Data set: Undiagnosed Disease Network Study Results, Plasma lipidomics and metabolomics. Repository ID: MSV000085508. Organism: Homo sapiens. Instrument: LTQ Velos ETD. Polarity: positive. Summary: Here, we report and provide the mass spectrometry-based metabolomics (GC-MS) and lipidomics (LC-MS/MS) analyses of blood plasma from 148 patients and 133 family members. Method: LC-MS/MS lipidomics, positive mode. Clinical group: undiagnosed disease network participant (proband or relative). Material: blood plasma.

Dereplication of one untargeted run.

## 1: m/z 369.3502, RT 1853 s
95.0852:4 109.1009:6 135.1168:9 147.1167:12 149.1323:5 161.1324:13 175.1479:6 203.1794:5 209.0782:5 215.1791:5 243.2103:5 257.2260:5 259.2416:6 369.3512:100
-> Fragment formulas: 161.1324 C12H17+, 147.1167 C11H15+. Composition C27H45+; not identified further. Class: Steroids and steroid derivatives. Confidence 1.00.

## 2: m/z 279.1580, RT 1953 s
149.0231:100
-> C16H23O4+; most likely C16H22O4 as [M+H]+. No structure assigned. Class: Benzene and substituted derivatives. Confidence 0.95.
Chance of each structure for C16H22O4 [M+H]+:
29% Dibutyl phthalate, CCCCOC(=O)c1ccccc1C(=O)OCCCC
6% Octyl hydrogen phthalate, CCCCCCCCOC(=O)c1ccccc1C(=O)O
6% Diisobutyl phthalate, CC(C)COC(=O)c1ccccc1C(=O)OCC(C)C
59% none of these

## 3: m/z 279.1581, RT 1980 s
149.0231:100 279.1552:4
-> C16H23O4+; most likely C16H22O4 as [M+H]+. No structure assigned. Class: Benzene and substituted derivatives. Confidence 0.91.
Chance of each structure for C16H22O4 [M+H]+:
29% Dibutyl phthalate, CCCCOC(=O)c1ccccc1C(=O)OCCCC
7% Octyl hydrogen phthalate, CCCCCCCCOC(=O)c1ccccc1C(=O)O
7% Diisobutyl phthalate, CC(C)COC(=O)c1ccccc1C(=O)OCC(C)C
57% none of these

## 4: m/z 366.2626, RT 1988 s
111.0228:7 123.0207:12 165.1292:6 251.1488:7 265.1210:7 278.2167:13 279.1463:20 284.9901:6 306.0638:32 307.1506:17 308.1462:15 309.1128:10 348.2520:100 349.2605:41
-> Composition C21H36NO4+; not identified further. Confidence 0.96.

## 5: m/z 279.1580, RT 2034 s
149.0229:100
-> C16H23O4+; most likely C16H22O4 as [M+H]+. No structure assigned. Class: Benzene and substituted derivatives. Confidence 0.95.
Chance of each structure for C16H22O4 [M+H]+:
29% Dibutyl phthalate, CCCCOC(=O)c1ccccc1C(=O)OCCCC
7% Diisobutyl phthalate, CC(C)COC(=O)c1ccccc1C(=O)OCC(C)C
7% Octyl hydrogen phthalate, CCCCCCCCOC(=O)c1ccccc1C(=O)O
57% none of these
